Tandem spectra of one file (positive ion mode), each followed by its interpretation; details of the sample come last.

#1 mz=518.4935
strong (>30%): 262.253 [C18H32N+]
medium (5-30%): 250.253 [C17H32N+] 280.263 [C18H34NO+]
weak (<5%): 256.264
Annotation?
Likely formula C34H65NO3 ([M+H-H2O]+, ion C34H64NO2+). Eluted at 3063 s.

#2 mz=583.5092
strong (>30%): 93.070 [C7H9+] 95.086 [C7H11+] 109.101 [C8H13+] 121.101 [C9H13+] 279.268 [C19H35O+] 583.508 [C39H67O3+ precursor]
medium (5-30%): 91.054 [C7H7+] 97.065 [C6H9O+] 97.101 [C7H13+] 105.070 [C8H9+] 107.086 [C8H11+] 117.070 [C9H9+] 119.086 [C9H11+] 123.117 [C9H15+] 131.085 [C10H11+] 133.101 [C10H13+] 135.117 [C10H15+] 285.222 [C20H29O+]
What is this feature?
Best ion formula, uncertain: C39H67O3+. Eluted at 2768 s.

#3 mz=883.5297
strong (>30%): 283.019 [C6H13NaO9P+]
medium (5-30%): 601.519 623.500
weak (<5%): 95.086 109.101 163.148 184.073 203.053 265.008 415.222 641.514
Identity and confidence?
Likely formula C45H81O13P ([M+Na]+, ion C45H81NaO13P+). Likely class: Glycerophospholipids. Eluted at 2544 s.

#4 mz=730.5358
strong (>30%): 184.073 [C5H15NO4P+] 589.518 [C38H69O4+]
medium (5-30%): 266.284 [C18H36N+]
weak (<5%): 95.086 125.000 135.117 146.982 251.237 265.252 671.439
Identity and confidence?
Composition C40H77NO8P+; not identified further. Likely class: Glycerophospholipids. Eluted at 3202 s.

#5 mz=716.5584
strong (>30%): 339.289 [C21H39O3+]
medium (5-30%): 184.073 [C5H15NO4P+] 378.277 [C19H41NO4P+]
weak (<5%): 95.086 109.101 121.101 265.253 280.300 327.289 353.305
Which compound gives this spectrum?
Composition C40H79NO7P+; not identified further. Likely class: Glycerophospholipids. Eluted at 3446 s.

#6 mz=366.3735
strong (>30%): 97.101 [C7H13+] 135.117 [C10H15+] 331.336 [C24H43+ (loss of H2O + NH3)] 349.347 [C24H45O+ (loss of NH3)] 366.373 [C24H48NO+ precursor]
medium (5-30%): 95.086 [C7H11+] 100.076 [C5H10NO+] 109.101 [C8H13+] 111.117 [C8H15+] 114.092 [C6H12NO+] 121.101 [C9H13+] 123.117 [C9H15+] 125.096 [C8H13O+] 128.107 [C7H14NO+] 142.123 [C8H16NO+] 149.133 [C11H17+] 156.138 [C9H18NO+] 163.148 [C12H19+]
Which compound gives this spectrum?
Likely formula C24H47NO ([M+H]+, ion C24H48NO+). Likely class: Fatty Acyls. Eluted at 2592 s.

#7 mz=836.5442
strong (>30%): 184.073 [C5H15NO4P+]
medium (5-30%): 95.086 [C7H11+] 341.305 [C21H41O3+] 651.534
weak (<5%): 91.054 97.102 104.106 105.070 119.086 131.085 164.147 185.076 385.276 499.225 536.605 550.435 694.622 738.570
What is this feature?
Likely formula C46H78NO10P ([M+H]+, ion C46H79NO10P+). Likely class: Glycerophospholipids. Eluted at 2830 s.

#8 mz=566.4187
strong (>30%): 425.398 [C27H53O3+] 548.466
weak (<5%): 413.398 426.305 427.208 489.398 505.492 506.305 507.569 508.472 516.343 530.362 549.341
Annotation?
Level 3: LPE 24:0 | C29H60NO7P | [M+H]+. The spectrum gives chain length, not branching or attachment site. Eluted at 2576 s.

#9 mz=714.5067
strong (>30%): 184.073 [C5H15NO4P+] 573.488 [C37H65O4+]
medium (5-30%): 95.086 [C7H11+] 109.101 [C8H13+] 121.101 [C9H13+] 123.117 [C9H15+] 135.117 [C10H15+] 237.221 [C16H29O+] 263.237 [C18H31O+] 306.279 [C20H36NO+]
weak (<5%): 93.070 97.101 [C7H13+] 137.133 [C10H17+] 149.133 163.148 219.211 311.258 337.274
Annotation?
Composition C39H73NO8P+; not identified further. Likely class: Glycerophospholipids. Eluted at 2878 s.

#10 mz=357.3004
strong (>30%): 115.039 [C5H7O3+]
medium (5-30%): 95.086 [C7H11+] 168.004 287.007 307.721 313.347 316.858
weak (<5%): 93.883 106.894 338.354
What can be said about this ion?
Likely formula C21H40O4 ([M+H]+, ion C21H41O4+). Likely class: Fatty Acyls. Eluted at 2351 s.

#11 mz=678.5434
strong (>30%): 184.073 [C5H15NO4P+] 314.276 315.280 537.524 [C35H69O3+]
medium (5-30%): 95.085 [C7H11+] 109.101 [C8H13+] 133.087 239.237 [C16H31O+] 282.279 [C18H36NO+] 286.243 312.128 313.273 [C19H37O3+] 365.268 [C22H37O4+] 389.323
weak (<5%): 125.993 151.152 259.072 261.034
Best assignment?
Composition C37H77NO7P+; not identified further. Likely class: Glycerophospholipids. Eluted at 3391 s.

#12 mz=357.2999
strong (>30%): 115.039 [C5H7O3+]
medium (5-30%): 133.050 [C5H9O4+] 287.007
weak (<5%): 106.895 145.831 179.147 277.187 330.030
What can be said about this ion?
Likely formula C21H40O4 ([M+H]+, ion C21H41O4+). Likely class: Fatty Acyls. Eluted at 2470 s.

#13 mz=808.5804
strong (>30%): 146.982 [C2H5NaO4P+] 603.534 625.516
medium (5-30%): 184.073 467.253 [C23H41NaO6P+] 749.508 [C41H75NaO8P+ (loss of C3H9N)] 808.583 [C44H84NNaO8P+ precursor]
weak (<5%): 95.086 109.101 121.101 135.117 265.252 504.344 526.328
What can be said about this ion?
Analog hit: PC 34:1 | [M+Na]+ | delta +26.0157 | +C2H2. (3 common, 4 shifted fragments) Ion C44H84NNaO8P+, neutral C44H84NO8P. Likely change: C2H2 more (two carbons and a double bond). Treat the relationship as a lead only. Eluted at 3265 s.

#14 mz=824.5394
strong (>30%): 222.014 [C4H10NNaO6P+]
medium (5-30%): 120.966 124.037 [C4H7NNaO2+] 184.073 603.535 625.516
weak (<5%): 102.055 195.003 439.221 723.493
Best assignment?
Likely formula C43H80NO10P ([M+Na]+, ion C43H80NNaO10P+). Likely class: Glycerophospholipids. Eluted at 2952 s.
Structure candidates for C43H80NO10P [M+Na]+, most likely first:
  0.25 CCCCCCCCC=CCCCCCCCC(=O)OCC(COP(=O)(O)OCC(N)C(=O)OC)OC(=O)CCCCCCCC=CCCCCCCCC
  0.05 CCCCCCCCC=CCCCCCCCC(=O)OCC(COP(=O)(O)OCCNCC(=O)O)OC(=O)CCCCCCCC=CCCCCCCCC (in silico)
  0.70 something else

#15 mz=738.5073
strong (>30%): 597.492 640.458 641.461
medium (5-30%): 475.299 [C28H44O4P+] 598.514 603.617
weak (<5%): 155.057 247.225 265.234 321.347 339.413 419.213 455.140 457.323 477.427 483.415 720.907 721.600
Best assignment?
Lipid: PE 36:5 (C41H72NO8P, [M+H]+). Sum composition; the individual chains are not resolved. Eluted at 2851 s.

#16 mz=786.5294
strong (>30%): 184.066 601.517 [C39H69O4+]
medium (5-30%): 688.597 727.519 768.636
weak (<5%): 339.388 450.400 508.515 518.570 522.504 523.626 546.542 602.229 603.640 645.544 699.528 704.401 726.527
Annotation?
Level 3: PS 36:3 | C42H76NO10P | [M+H]+. Eluted at 2743 s.

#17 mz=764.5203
strong (>30%): 184.073 [C5H15NO4P+]
medium (5-30%): 337.274 [C21H37O3+] 623.503 [C41H67O4+] 666.459 [C38H67O7P+•]
weak (<5%): 91.054 93.070 95.086 105.070 109.101 119.086 121.101 125.000 133.101 185.077 186.078 203.179 325.159 326.161
Which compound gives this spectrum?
Composition C43H75NO8P+; not identified further. Likely class: Glycerophospholipids. Eluted at 2945 s.

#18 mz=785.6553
strong (>30%): 184.072 726.652 [C44H89NO4P+ (loss of CHNO2)]
medium (5-30%): 185.157 491.875 644.768 767.720
weak (<5%): 186.104 487.134 489.271 579.443 605.710 725.620
What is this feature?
Fragments are those of a sphingomyelin. Mass fits SM 40:2;O2, C45H89N2O6P, as [M+H]+. Only the total of carbons and double bonds is known. Eluted at 3426 s.

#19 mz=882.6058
strong (>30%): 184.073 [C5H15NO4P+]
medium (5-30%): 104.107 [C5H14NO+] 307.007 308.006 308.065 [C11H17O8P+•] 478.328 [C24H49NO6P+] 502.329 [C26H49NO6P+] 504.345 [C26H51NO6P+]
weak (<5%): 101.114 110.143 125.000 249.099 266.003 476.314 575.497 638.025 640.417 822.478
What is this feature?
Lipid: PC 44:10 (C52H84NO8P, [M+H]+). Sum composition; the individual chains are not resolved. Eluted at 3085 s.

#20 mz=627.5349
strong (>30%): 91.054 [C7H7+] 93.070 [C7H9+] 95.086 [C7H11+] 107.086 [C8H11+] 109.101 [C8H13+] 119.086 [C9H11+] 121.101 [C9H13+] 135.117 [C10H15+]
medium (5-30%): 97.101 [C7H13+] 105.070 [C8H9+] 123.117 [C9H15+] 131.086 [C10H11+] 133.101 [C10H13+] 145.101 [C11H13+] 147.116 [C11H15+] 149.133 [C11H17+] 339.289 [C21H39O3+] 341.305 [C21H41O3+]
What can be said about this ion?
Likely formula C41H72O5 ([M+H-H2O]+, ion C41H71O4+). Likely class: Glycerolipids. Eluted at 2774 s.

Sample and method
Sample origin: Homo sapiens
MS platform: LTQ Orbitrap Velos
Sample metadata: time: 36 h; method: lipidomics LC-MS/MS, positive mode, C18 column, LTQ Orbitrap Velos; material: cultured lung cells, lipid extract; strain: Calu-3; treatment: mock infection; extract: MPLEx chloroform/methanol, organic phase (lipids)
Title: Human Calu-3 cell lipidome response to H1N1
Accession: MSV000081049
